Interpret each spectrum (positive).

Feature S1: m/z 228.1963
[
81.0701   43 C6H9+ loss of C7H17NO2
83.0857   34 C6H11+ loss of C7H15NO2
93.0700   13 C7H9+ loss of C6H17NO2
95.0856   100 C7H11+ loss of C6H15NO2
97.0649   8 C6H9O+ loss of C7H17NO
97.1013   27 C7H13+ loss of C6H13NO2
105.0699   7 C8H9+ loss of C5H17NO2
107.0855   7 C8H11+ loss of C5H15NO2
109.1012   64 C8H13+ loss of C5H13NO2
111.0804   10 C7H11O+ loss of C6H15NO
119.0856   18 C9H11+ loss of C4H15NO2
123.1168   7 C9H15+ loss of C4H11NO2
133.1012   20 C10H13+ loss of C3H13NO2
135.1169   7 C10H15+ loss of C3H11NO2
137.0961   8
147.1169   12 C11H15+ loss of C2H11NO2
149.1327   8 C11H17+ loss of C2H9NO2
151.1482   11 C11H19+ loss of C2H7NO2
175.1482   68 C13H19+ loss of 2 H2O + NH3
193.1588   26 C13H21O+ loss of H2O + NH3
211.1694   7 C13H23O2+ loss of NH3
228.1958   10 precursor
]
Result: The ion is C13H26NO2+. (p = 1.00). RT 241 s.

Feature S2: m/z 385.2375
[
109.1012   13 C8H13+
133.1009   11 C10H13+
135.0803   11 C9H11O+
137.0964   11 C9H13O+
145.1014   11 C11H13+
147.1169   38 C11H15+
149.0961   13 C10H13O+
173.0973   10
175.1112   12 C12H15O+
189.1274   33 C13H17O+ loss of C11H16O3
223.1486   12 C17H19+ loss of C7H14O4
225.1640   23 C17H21+ loss of C7H12O4
249.1630   14 C19H21+ loss of C5H12O4
267.1741   12 C19H23O+ loss of C5H10O3
283.2055   30 C20H27O+ loss of C4H6O3
307.2061   48 C22H27O+ loss of C2H6O3
325.2158   100 C22H29O2+ loss of C2H4O2
341.2113   36 C22H29O3+ loss of C2H4O
343.2274   51 C22H31O3+ loss of C2H2O
349.2157   10 C24H29O2+ loss of 2 H2O
367.2253   46 C24H31O3+ loss of H2O
385.2379   49 precursor
]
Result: The ion is C24H33O4+. Possibly formed in the source. (p = 1.00). RT 245 s.

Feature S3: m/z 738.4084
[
95.0492   29 C6H7O+
97.0646   6 C6H9O+
105.0699   6
107.0852   5
111.0804   25 C7H11O+
113.0779   5
121.1012   5
144.9220   5
144.9340   7
161.0962   20 C11H13O+
187.1112   9
189.1278   19 C13H17O+
265.1963   7 C20H25+
419.2536   6
445.2736   8
463.2841   33
472.0804   6
481.2954   100 C30H41O5+
499.3050   25 C30H43O6+
549.4874   6
]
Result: Tentative: Cucurbitacin B 2-O-beta-D-glucoside (C38H56O13, [M+NH4]+), CC(=O)OC(C)(C)C=CC(=O)C(C)(O)C1C(O)CC2(C)C3CC=C4C(CC(OC5OC(CO)C(O)C(O)C5O)C(=O)C4(C)C)C3(C)C(=O)CC12C, or a close isomer. RT 236 s.

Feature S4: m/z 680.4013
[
85.0651   10 C5H9O+
109.1017   16 C8H13+
145.1012   22 C11H13+
147.1170   45 C11H15+
149.0961   53 C10H13O+
171.1172   23 C13H15+
175.1117   19 C12H15O+
189.1273   100 C13H17O+
207.1395   9
209.1174   48 C12H17O3+
211.1329   35 C12H19O3+
299.2004   10 C20H27O2+
339.2328   23 C23H31O2+
341.2109   11 C22H29O3+
357.2436   10 C23H33O3+
359.2224   71 C22H31O4+
381.2431   39 C25H33O3+
399.2520   9 C25H35O4+
417.2621   38 C25H37O5+
465.3007   51
483.3064   37
501.3227   19 C30H45O6+ loss of C6H13NO5
]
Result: The ion is C36H58NO11+. (p = 0.98). RT 232 s.

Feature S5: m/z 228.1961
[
79.0546   7 C6H7+ loss of C7H19NO2
81.0701   35 C6H9+ loss of C7H17NO2
83.0857   30 C6H11+ loss of C7H15NO2
93.0700   13 C7H9+ loss of C6H17NO2
95.0856   100 C7H11+ loss of C6H15NO2
97.0647   8 C6H9O+ loss of C7H17NO
97.1012   28 C7H13+ loss of C6H13NO2
105.0697   7 C8H9+ loss of C5H17NO2
107.0856   7 C8H11+ loss of C5H15NO2
109.1012   57 C8H13+ loss of C5H13NO2
111.0804   11 C7H11O+ loss of C6H15NO
119.0856   19 C9H11+ loss of C4H15NO2
123.1169   8 C9H15+ loss of C4H11NO2
133.1012   24 C10H13+ loss of C3H13NO2
137.0960   7
147.1170   11 C11H15+ loss of C2H11NO2
149.1328   7 C11H17+ loss of C2H9NO2
151.1483   11 C11H19+ loss of C2H7NO2
175.1482   63 C13H19+ loss of 2 H2O + NH3
193.1587   25 C13H21O+ loss of H2O + NH3
211.1691   8 C13H23O2+ loss of NH3
228.1966   8 precursor
]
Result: The ion is C13H26NO2+. (p = 1.00). RT 236 s.

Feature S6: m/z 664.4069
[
83.0858   13 C6H11+
107.0857   23 C8H11+
109.1012   74 C8H13+
135.0804   41 C9H11O+
147.1170   21 C11H15+
149.0961   34 C10H13O+
159.1174   13 C12H15+
161.1327   12 C12H17+
171.1163   13 C13H15+
175.1116   19 C12H15O+
189.1276   33 C13H17O+
307.2052   14 C22H27O+
319.2257   22 C20H31O3+
325.2162   35 C22H29O2+
343.2269   12 C22H31O3+
367.2262   21 C24H31O3+
385.2368   37 C24H33O4+
407.2949   15 C28H39O2+
425.3041   16 C28H41O3+
449.3048   32
467.3160   100 C30H43O4+ loss of C6H15NO6
563.3378   15 C35H47O6+ loss of CH11NO4
]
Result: Ion C36H58NO10+, likely [M+NH4]+ of C36H54O10; structure open. Class: Steroids and steroid derivatives. (p = 0.92). RT 233 s.
Possible structures for C36H54O10 [M+NH4]+ (probability): CC(C)=CC1CC(C)(O)C2C(CC3(C)C4CC=C5C(CC(OC6OC(CO)C(O)C(O)C6O)C(=O)C5(C)C)C4(C)C(=O)CC23C)O1 (in silico) 12% | something else 88%

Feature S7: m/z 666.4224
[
83.0856   82 C6H11+
85.0649   11 C5H9O+
95.0856   7 C7H11+
107.0856   25 C8H11+
109.1013   41 C8H13+
121.1015   8 C9H13+
135.1164   7 C10H15+
137.0960   9 C9H13O+
145.1011   9 C11H13+
147.1171   11 C11H15+
163.1111   6 C11H15O+
171.1174   9 C13H15+
175.1116   8 C12H15O+
181.1218   7 C11H17O2+
189.1270   32 C13H17O+
309.2196   44
327.2322   54 C22H31O2+
333.2195   6
351.2319   44 C24H31O2+
369.2421   100 C24H33O3+
387.2534   52 C24H35O4+
451.3212   20
]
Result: Ion C36H60NO10+, likely [M+NH4]+ of C36H56O10; structure open. (p = 0.98). RT 238 s.

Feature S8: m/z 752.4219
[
95.0491   18 C6H7O+
97.0648   14 C6H9O+
107.0856   5 C8H11+
109.1011   4 C8H13+
111.0805   12 C7H11O+
119.0858   5 C9H11+
123.0804   5 C8H11O+
139.0751   4 C8H11O2+
145.1013   4 C11H13+
147.1170   6 C11H15+
159.1172   12 C12H15+
161.0960   14 C11H13O+
161.1330   5 C12H17+
171.1171   4 C13H15+
175.1114   5 C12H15O+
189.1276   10 C13H17O+
241.1591   5 C17H21O+
421.2713   4
445.2714   10
463.2843   30
481.2950   100 C30H41O5+
499.3058   18 C30H43O6+
]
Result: Level 3: related to the [M+NH4]+ ion of Cucurbitacin B 2-O-beta-D-glucoside, CC(=O)OC(C)(C)C=CC(=O)C(C)(O)C1C(O)CC2(C)C3CC=C4C(CC(OC5OC(CO)C(O)C(O)C5O)C(=O)C4(C)C)C3(C)C(=O)CC12C, with +CH2 (+14.0157 Da). Ion C39H62NO13+, neutral C39H58O13. Treat the relationship as a lead only. RT 237 s.

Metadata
Organism: Cucumis melo
Instrument: Q Exactive
Preparation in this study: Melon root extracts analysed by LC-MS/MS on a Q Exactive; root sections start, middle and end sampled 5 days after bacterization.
Run details: time: 5 days; material: root, start section
Title: bacterized roots
Tags: Bacterized melon roots
MassIVE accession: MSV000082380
